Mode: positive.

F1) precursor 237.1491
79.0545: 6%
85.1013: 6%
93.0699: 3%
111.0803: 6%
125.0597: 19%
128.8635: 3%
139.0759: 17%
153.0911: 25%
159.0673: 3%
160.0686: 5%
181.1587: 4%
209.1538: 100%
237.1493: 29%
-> Ion formula C14H21O3+; adduct and structure open. (p = 1.00). Retention time: 234 s.
Fragment ions: 79.0545 C6H7+ (C8H14O3 lost); 85.1013 C6H13+ (C8H8O3 lost); 111.0803 C7H11O+ (C7H10O2 lost); 125.0597 C7H9O2+ (C7H12O lost); 139.0759 C8H11O2+ (C6H10O lost); 153.0911 C9H13O2+ (C5H8O lost); 209.1538 C13H21O2+ (CO lost); 237.1493 C14H21O3+ (precursor)

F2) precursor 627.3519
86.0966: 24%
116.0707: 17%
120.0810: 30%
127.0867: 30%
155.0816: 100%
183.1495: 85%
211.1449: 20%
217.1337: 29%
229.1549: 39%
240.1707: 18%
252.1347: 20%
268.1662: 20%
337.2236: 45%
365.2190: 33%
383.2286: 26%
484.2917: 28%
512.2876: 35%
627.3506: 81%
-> Likely formula C32H46N6O7 ([M+H]+, ion C32H47N6O7+). Likely class: Polypeptides. (p = 0.98). Retention time: 170 s.
Candidates for C32H46N6O7 [M+H]+, with the chance of each: Isoleucine, L-prolyl-phenylalanyl-prolylglycyl-prolyl-, CCC(C)C(NC(=O)C1CCCN1C(=O)CNC(=O)C1CCCN1C(=O)C(Cc1ccccc1)NC(=O)C1CCCN1)C(=O)O: 0.14; CC(C)CC(NC(=O)C1CCCN1C(=O)CNC(=O)C1CCCN1C(=O)C(N)Cc1ccccc1)C(=O)N1CCCC1C(=O)O (in silico): 0.05; CCC(C)C(NC(=O)C1CCCN1C(=O)CNC(=O)C1CCCN1C(=O)C(N)Cc1ccccc1)C(=O)N1CCCC1C(=O)O (in silico): 0.03; none of these: 0.78
Fragment ions: 86.0966 C5H12N+; 116.0707 C5H10NO2+; 120.0810 C8H10N+; 127.0867 C6H11N2O+; 155.0816 C7H11N2O2+; 183.1495 C10H19N2O+; 211.1449 C11H19N2O2+; 217.1337 C13H17N2O+; 229.1549 C11H21N2O3+; 240.1707 C12H22N3O2+; 252.1347 C12H18N3O3+; 268.1662 C13H22N3O3+; 365.2190 C18H29N4O4+; 383.2286 C18H31N4O5+; 484.2917 C26H38N5O4+ (C6H9NO3 lost); 512.2876 C27H38N5O5+ (C5H9NO2 lost); 627.3506 C32H47N6O7+ (precursor)

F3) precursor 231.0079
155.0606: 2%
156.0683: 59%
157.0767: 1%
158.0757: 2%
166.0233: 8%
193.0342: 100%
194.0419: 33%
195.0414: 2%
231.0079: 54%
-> No confident match or formula. Retention time: 278 s.

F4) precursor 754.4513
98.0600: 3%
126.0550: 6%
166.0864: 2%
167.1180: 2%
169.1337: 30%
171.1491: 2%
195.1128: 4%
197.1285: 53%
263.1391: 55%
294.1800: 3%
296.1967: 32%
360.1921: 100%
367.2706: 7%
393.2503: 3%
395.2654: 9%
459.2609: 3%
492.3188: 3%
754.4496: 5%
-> Ion formula C39H60N7O8+; adduct and structure open. (p = 0.92). Retention time: 181 s.
Fragment ions: 126.0550 C6H8NO2+; 169.1337 C9H17N2O+; 197.1285 C10H17N2O2+; 263.1391 C14H19N2O3+; 296.1967 C15H26N3O3+; 754.4496 C39H60N7O8+ (precursor)

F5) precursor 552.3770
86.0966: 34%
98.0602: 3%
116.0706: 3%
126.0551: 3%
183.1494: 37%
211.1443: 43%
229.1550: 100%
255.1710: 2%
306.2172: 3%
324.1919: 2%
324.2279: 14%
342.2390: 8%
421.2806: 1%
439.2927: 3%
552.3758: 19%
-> Likely formula C28H49N5O6 ([M+H]+, ion C28H50N5O6+). (p = 1.00). Retention time: 189 s.
Candidates for C28H49N5O6 [M+H]+, with the chance of each: CC(C)CC(N)C(=O)N1CCCC1C(=O)NC(CC(C)C)C(=O)N1CCCC1C(=O)NC(CC(C)C)C(=O)O: 0.33; CCC(C)C(N)C(=O)N1CCCC1C(=O)NC(C(=O)N1CCCC1C(=O)NC(C(=O)O)C(C)CC)C(C)CC (in silico): 0.10; none of these: 0.57
Fragment ions: 86.0966 C5H12N+; 183.1494 C10H19N2O+; 211.1443 C11H19N2O2+; 229.1550 C11H21N2O3+; 324.2279 C17H30N3O3+; 342.2390 C17H32N3O4+; 552.3758 C28H50N5O6+ (precursor)

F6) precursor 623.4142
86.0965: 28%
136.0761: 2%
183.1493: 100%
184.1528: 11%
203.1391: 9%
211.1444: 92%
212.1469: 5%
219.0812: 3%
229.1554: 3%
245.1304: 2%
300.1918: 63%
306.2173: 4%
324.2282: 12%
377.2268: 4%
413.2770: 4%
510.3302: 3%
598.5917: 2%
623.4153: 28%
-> Likely formula C31H54N6O7 ([M+H]+, ion C31H55N6O7+). (p = 0.93). Retention time: 177 s.
Fragment ions: 86.0965 C5H12N+; 183.1493 C10H19N2O+; 203.1391 C9H19N2O3+; 211.1444 C11H19N2O2+; 300.1918 C14H26N3O4+; 306.2173 C17H28N3O2+; 324.2282 C17H30N3O3+; 623.4153 C31H55N6O7+ (precursor)

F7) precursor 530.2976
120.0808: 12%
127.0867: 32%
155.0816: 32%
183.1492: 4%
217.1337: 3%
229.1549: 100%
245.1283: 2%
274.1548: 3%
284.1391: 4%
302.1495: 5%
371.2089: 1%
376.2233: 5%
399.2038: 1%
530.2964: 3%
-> Likely formula C27H39N5O6 ([M+H]+, ion C27H40N5O6+). (p = 0.98). Retention time: 169 s.
Candidates for C27H39N5O6 [M+H]+, with the chance of each: CCC(C)C(NC(=O)C1CCCN1C(=O)C(Cc1ccccc1)NC(=O)C1CCCN1C(=O)CN)C(=O)O: 0.49; CC(C)CC(NC(=O)C1CCCN1C(=O)C(Cc1ccccc1)NC(=O)C1CCCN1C(=O)CN)C(=O)O: 0.21; none of these: 0.30
Fragment ions: 120.0808 C8H10N+; 127.0867 C6H11N2O+; 155.0816 C7H11N2O2+; 183.1492 C10H19N2O+; 229.1549 C11H21N2O3+; 284.1391 C16H18N3O2+; 302.1495 C16H20N3O3+; 376.2233 C20H30N3O4+ (C7H10N2O2 lost); 530.2964 C27H40N5O6+ (precursor)

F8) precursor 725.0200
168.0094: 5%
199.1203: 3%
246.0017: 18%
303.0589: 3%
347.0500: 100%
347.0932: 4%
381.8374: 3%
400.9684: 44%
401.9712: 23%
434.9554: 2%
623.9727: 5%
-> Unassigned. Retention time: 228 s.

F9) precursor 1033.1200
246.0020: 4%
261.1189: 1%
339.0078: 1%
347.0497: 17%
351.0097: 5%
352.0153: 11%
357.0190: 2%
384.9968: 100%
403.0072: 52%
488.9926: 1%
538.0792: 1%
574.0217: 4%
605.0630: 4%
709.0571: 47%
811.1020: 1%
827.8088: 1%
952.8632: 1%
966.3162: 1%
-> Unassigned. Retention time: 227 s.

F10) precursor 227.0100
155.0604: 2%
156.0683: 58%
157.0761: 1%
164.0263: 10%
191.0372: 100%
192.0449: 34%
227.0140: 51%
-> Unassigned. Retention time: 277 s.

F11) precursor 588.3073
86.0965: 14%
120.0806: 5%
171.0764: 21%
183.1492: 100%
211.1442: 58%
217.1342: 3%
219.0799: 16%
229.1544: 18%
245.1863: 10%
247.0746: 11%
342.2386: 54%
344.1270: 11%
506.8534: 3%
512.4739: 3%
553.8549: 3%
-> Likely formula C26H45N5O8S ([M+H]+, ion C26H46N5O8S+). (p = 0.99). Retention time: 169 s.
Fragment ions: 86.0965 C5H12N+; 120.0806 C8H10N+; 171.0764 C7H11N2O3+; 183.1492 C10H19N2O+; 211.1442 C11H19N2O2+; 229.1544 C11H21N2O3+; 245.1863 C12H25N2O3+; 342.2386 C17H32N3O4+; 344.1270 C14H22N3O5S+

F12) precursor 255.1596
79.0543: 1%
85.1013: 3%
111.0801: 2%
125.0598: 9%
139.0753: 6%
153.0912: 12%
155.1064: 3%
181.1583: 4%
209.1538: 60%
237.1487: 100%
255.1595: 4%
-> Likely formula C14H22O4 ([M+H]+, ion C14H23O4+). (p = 0.99). Retention time: 234 s.
Fragment ions: 125.0598 C7H9O2+ (C7H14O2 lost); 139.0753 C8H11O2+ (C6H12O2 lost); 153.0912 C9H13O2+ (C5H10O2 lost); 181.1583 C12H21O+ (C2H2O3 lost); 209.1538 C13H21O2+ (CH2O2 lost); 237.1487 C14H21O3+ (H2O lost); 255.1595 C14H23O4+ (precursor)

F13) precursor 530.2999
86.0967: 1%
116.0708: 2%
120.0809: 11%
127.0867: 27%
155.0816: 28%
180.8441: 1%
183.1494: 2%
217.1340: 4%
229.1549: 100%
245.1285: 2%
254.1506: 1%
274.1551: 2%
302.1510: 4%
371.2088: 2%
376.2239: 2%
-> Likely formula C27H39N5O6 ([M+H]+, ion C27H40N5O6+). (p = 0.97). Retention time: 176 s.
Candidates for C27H39N5O6 [M+H]+, with the chance of each: CCC(C)C(NC(=O)C1CCCN1C(=O)C(Cc1ccccc1)NC(=O)C1CCCN1C(=O)CN)C(=O)O: 0.49; CC(C)CC(NC(=O)C1CCCN1C(=O)C(Cc1ccccc1)NC(=O)C1CCCN1C(=O)CN)C(=O)O: 0.21; none of these: 0.30
Fragment ions: 120.0809 C8H10N+; 127.0867 C6H11N2O+; 155.0816 C7H11N2O2+; 229.1549 C11H21N2O3+; 302.1510 C16H20N3O3+

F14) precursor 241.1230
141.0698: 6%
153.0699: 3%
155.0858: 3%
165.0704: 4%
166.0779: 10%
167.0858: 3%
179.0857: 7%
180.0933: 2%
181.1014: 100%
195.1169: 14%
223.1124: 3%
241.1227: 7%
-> Ion formula C16H17O2+; adduct and structure open. (p = 1.00). Retention time: 238 s.
Fragment ions: 141.0698 C11H9+ (C5H8O2 lost); 166.0779 C13H10+•; 179.0857 C14H11+ (C2H6O2 lost); 181.1014 C14H13+ (C2H4O2 lost); 195.1169 C15H15+ (CH2O2 lost); 241.1227 C16H17O2+ (precursor)

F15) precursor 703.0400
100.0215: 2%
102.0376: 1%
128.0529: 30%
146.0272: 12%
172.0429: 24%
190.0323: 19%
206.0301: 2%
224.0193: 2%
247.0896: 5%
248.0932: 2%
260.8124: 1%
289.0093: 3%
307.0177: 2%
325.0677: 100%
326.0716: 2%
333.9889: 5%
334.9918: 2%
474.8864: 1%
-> Formula C19H21F3N2O21S ([M+H]+), rings plus double bonds: 9. No structure assigned. Retention time: 228 s.
Fragment ions: 128.0529 C6H10NS+; 146.0272 C5H8NO2S+; 172.0429 C7H10NO2S+

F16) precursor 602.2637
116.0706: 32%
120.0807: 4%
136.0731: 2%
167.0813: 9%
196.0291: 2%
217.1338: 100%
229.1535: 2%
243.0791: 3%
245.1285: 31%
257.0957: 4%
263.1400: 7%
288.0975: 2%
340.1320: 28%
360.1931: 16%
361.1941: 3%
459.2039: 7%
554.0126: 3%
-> Likely formula C29H39N5O7S ([M+H]+, ion C29H40N5O7S+). (p = 1.00). Retention time: 187 s.
Candidates for C29H39N5O7S [M+H]+, with the chance of each: CSCCC(NC(=O)C1CCC(=O)N1)C(=O)N1CCCC1C(=O)NC(Cc1ccccc1)C(=O)N1CCCC1C(=O)O (in silico): 0.22; none of these: 0.78
Fragment ions: 116.0706 C5H10NO2+; 167.0813 C8H11N2O2+; 217.1338 C13H17N2O+; 245.1285 C14H17N2O2+; 263.1400 C14H19N2O3+; 340.1320 C15H22N3O4S+; 459.2039 C26H27N4O4+ (C3H13NO3S lost)

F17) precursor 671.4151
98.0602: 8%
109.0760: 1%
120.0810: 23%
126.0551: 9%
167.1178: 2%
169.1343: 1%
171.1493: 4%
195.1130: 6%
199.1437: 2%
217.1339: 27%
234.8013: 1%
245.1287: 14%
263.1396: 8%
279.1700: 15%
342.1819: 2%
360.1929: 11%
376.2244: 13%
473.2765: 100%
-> Likely formula C35H54N6O7 ([M+H]+, ion C35H55N6O7+). (p = 1.00). Retention time: 193 s.
Candidates for C35H54N6O7 [M+H]+, with the chance of each: CC(C)CC(NC(=O)C(Cc1ccccc1)NC(=O)C1CCCN1C(=O)C1CCCN1C(=O)C(NC(=O)C(N)C(C)C)C(C)C)C(=O)O: 0.47; CCC(C)C(NC(=O)C(Cc1ccccc1)NC(=O)C1CCCN1C(=O)C1CCCN1C(=O)C(NC(=O)C(N)C(C)C)C(C)C)C(=O)O (in silico): 0.03; none of these: 0.50
Fragment ions: 98.0602 C5H8NO+; 120.0810 C8H10N+; 126.0551 C6H8NO2+; 195.1130 C10H15N2O2+; 217.1339 C13H17N2O+; 245.1287 C14H17N2O2+; 263.1396 C14H19N2O3+; 279.1700 C15H23N2O3+; 360.1929 C19H26N3O4+; 376.2244 C20H30N3O4+; 473.2765 C25H37N4O5+ (C10H18N2O2 lost)

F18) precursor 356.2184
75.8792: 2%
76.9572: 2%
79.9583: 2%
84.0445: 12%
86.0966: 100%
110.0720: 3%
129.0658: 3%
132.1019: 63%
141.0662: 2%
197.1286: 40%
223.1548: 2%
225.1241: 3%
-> Ion formula C17H30N3O5+; adduct and structure open. (p = 1.00). Retention time: 167 s.
Fragment ions: 84.0445 C4H6NO+; 86.0966 C5H12N+; 132.1019 C6H14NO2+; 197.1286 C10H17N2O2+ (C7H13NO3 lost)

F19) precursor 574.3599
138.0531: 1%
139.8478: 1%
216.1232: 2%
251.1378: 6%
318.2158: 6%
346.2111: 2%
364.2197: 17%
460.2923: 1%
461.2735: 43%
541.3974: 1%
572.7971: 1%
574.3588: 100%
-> Likely formula C28H49N5O6 ([M+Na]+, ion C28H49N5NaO6+). (p = 0.95). Retention time: 189 s.
Candidates for C28H49N5O6 [M+Na]+, with the chance of each: CCC(C)C(N)C(=O)N1CCCC1C(=O)NC(C(=O)N1CCCC1C(=O)NC(C(=O)O)C(C)CC)C(C)CC (in silico): 0.14; CC(C)CC(N)C(=O)N1CCCC1C(=O)NC(CC(C)C)C(=O)N1CCCC1C(=O)NC(CC(C)C)C(=O)O: 0.07; none of these: 0.79
Fragment ions: 318.2158 C16H29N3NaO2+; 461.2735 C22H38N4NaO5+ (C6H11NO lost); 574.3588 C28H49N5NaO6+ (precursor)

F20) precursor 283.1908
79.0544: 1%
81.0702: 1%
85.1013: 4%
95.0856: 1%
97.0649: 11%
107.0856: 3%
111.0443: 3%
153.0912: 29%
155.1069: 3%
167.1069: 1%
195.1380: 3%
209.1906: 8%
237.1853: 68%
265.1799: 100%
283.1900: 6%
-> Likely formula C16H26O4 ([M+H]+, ion C16H27O4+). (p = 1.00). Retention time: 280 s.
Fragment ions: 85.1013 C6H13+ (C10H14O4 lost); 97.0649 C6H9O+ (C10H18O3 lost); 153.0912 C9H13O2+ (C7H14O2 lost); 209.1906 C14H25O+ (C2H2O3 lost); 237.1853 C15H25O2+ (CH2O2 lost); 265.1799 C16H25O3+ (H2O lost); 283.1900 C16H27O4+ (precursor)

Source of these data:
Organisms in the study include: Pseudomonas, Bacillus
Acquired on: Q Exactive
Study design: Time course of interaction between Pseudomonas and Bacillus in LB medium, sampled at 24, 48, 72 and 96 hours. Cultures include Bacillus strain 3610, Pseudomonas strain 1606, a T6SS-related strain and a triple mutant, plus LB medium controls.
Time: 72 hours
Strain: 1606
Project: Pseud Bac timecourse
Accession: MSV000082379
